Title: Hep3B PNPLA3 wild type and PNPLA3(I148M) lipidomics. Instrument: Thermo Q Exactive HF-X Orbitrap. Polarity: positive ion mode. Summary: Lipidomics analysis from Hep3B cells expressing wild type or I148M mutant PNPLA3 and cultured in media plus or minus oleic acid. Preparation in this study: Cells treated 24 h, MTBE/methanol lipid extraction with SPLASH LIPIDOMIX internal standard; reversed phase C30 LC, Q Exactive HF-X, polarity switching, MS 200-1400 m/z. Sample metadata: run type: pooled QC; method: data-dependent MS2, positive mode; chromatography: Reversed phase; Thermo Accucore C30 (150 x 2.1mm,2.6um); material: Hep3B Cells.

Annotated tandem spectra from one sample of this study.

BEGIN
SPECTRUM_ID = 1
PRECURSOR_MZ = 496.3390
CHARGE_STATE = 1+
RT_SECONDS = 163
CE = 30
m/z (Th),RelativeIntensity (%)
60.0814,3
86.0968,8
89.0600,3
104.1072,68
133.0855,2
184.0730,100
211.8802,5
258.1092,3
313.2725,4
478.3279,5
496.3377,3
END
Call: [M+H]+ of LPC 16:0, C24H50NO7P (rule-based lipid annotation). Branching and the place of the chain on the backbone are not determined.
Peak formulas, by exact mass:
- 86.0968 C5H12N+
- 104.1072 C5H14NO+
- 184.0730 C5H15NO4P+
- 496.3377 C24H51NO7P+ precursor

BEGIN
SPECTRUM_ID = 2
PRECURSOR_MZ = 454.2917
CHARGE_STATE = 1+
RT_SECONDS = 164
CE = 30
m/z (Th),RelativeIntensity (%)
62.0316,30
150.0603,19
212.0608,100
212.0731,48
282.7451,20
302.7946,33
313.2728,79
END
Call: [M+H]+ of LPE 16:0, C21H44NO7P (rule-based lipid annotation).
Peak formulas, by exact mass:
- 212.0608 C10H13O3P+•

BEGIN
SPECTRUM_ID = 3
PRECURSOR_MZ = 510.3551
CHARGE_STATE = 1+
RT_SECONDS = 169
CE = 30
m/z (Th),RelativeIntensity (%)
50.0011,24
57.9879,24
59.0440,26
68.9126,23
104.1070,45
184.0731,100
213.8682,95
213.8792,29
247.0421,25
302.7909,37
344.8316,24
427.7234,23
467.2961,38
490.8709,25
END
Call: LPC 17:0, C25H52NO7P, [M+H]+; lysophosphatidylcholine by its class-specific fragments.
Peak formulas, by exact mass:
- 104.1070 C5H14NO+
- 184.0731 C5H15NO4P+

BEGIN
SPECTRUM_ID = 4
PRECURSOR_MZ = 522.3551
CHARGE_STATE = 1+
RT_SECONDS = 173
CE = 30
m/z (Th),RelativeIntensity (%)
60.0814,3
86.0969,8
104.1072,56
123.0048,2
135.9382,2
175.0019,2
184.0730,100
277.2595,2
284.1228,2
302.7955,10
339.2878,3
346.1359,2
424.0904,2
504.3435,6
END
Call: [M+H]+ of LPC 18:1, C26H52NO7P (rule-based lipid annotation). Double-bond position and branching are not determined.
Peak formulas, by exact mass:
- 86.0969 C5H12N+
- 104.1072 C5H14NO+
- 184.0730 C5H15NO4P+

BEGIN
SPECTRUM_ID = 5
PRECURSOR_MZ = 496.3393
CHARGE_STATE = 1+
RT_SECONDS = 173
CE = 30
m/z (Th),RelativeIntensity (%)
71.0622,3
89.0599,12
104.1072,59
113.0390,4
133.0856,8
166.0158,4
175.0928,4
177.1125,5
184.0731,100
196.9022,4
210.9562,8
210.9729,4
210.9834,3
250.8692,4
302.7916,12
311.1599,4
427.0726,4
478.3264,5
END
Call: LPC 16:0, C24H50NO7P, [M+H]+; lysophosphatidylcholine by its class-specific fragments.
Peak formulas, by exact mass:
- 104.1072 C5H14NO+
- 184.0731 C5H15NO4P+

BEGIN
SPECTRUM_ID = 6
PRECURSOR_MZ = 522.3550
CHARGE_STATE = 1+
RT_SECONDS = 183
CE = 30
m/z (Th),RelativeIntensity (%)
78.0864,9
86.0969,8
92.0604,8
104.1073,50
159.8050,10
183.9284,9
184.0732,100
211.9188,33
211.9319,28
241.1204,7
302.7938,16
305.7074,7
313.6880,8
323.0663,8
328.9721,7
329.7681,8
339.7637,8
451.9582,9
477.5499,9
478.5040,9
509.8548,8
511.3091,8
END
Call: [M+H]+ of LPC 18:1, C26H52NO7P (rule-based lipid annotation).
Peak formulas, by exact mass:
- 86.0969 C5H12N+
- 104.1073 C5H14NO+
- 184.0732 C5H15NO4P+
- 241.1204 C9H22O5P+

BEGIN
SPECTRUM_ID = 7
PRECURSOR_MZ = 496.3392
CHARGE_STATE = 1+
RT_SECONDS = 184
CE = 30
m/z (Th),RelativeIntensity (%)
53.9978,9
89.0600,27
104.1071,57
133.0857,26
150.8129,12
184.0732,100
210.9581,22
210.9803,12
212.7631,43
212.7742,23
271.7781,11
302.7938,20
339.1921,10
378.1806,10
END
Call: Fragments are those of a lysophosphatidylcholine. Mass fits LPC 16:0, C24H50NO7P, as [M+H]+.
Peak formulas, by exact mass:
- 53.9978 C2NO+
- 104.1071 C5H14NO+
- 184.0732 C5H15NO4P+

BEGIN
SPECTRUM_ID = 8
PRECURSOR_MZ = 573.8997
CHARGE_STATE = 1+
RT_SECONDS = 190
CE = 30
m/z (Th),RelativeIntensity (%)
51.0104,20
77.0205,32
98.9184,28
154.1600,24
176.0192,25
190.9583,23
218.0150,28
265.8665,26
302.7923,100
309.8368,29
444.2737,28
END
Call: Unassigned.

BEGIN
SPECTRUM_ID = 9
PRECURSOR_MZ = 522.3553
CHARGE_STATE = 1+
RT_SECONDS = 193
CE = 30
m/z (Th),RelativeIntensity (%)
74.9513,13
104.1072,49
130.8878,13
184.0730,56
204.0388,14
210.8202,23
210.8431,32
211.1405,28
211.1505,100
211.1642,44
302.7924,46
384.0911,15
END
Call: LPC 18:1, C26H52NO7P, [M+H]+; lysophosphatidylcholine by its class-specific fragments. The chain is known only by its carbons and double bonds.
Peak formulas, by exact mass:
- 104.1072 C5H14NO+
- 184.0730 C5H15NO4P+

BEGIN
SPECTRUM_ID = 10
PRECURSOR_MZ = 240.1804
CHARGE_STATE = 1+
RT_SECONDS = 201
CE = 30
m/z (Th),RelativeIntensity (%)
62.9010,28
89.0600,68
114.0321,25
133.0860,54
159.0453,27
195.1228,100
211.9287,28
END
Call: C10H26NO5+; most likely C10H22O5 as [M+NH4]+. No structure assigned. Likely class: Organooxygen compounds.
Peak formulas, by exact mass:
- 89.0600 C4H9O2+
- 195.1228 C8H19O5+ (loss of C2H7N)
Chance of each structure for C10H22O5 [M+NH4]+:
- 3,6,9,12-Tetraoxatetradecan-1-ol, CCOCCOCCOCCOCCO: 51%
- none of these: 49%

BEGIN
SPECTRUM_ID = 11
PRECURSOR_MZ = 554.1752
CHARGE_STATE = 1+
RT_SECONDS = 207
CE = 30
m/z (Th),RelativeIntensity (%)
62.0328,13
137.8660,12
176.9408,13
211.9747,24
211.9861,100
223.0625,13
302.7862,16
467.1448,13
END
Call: No annotation.

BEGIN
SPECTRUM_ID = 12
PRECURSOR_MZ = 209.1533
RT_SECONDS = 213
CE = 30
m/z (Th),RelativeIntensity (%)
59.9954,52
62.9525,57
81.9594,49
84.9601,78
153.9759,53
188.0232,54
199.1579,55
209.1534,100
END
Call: Not annotated.
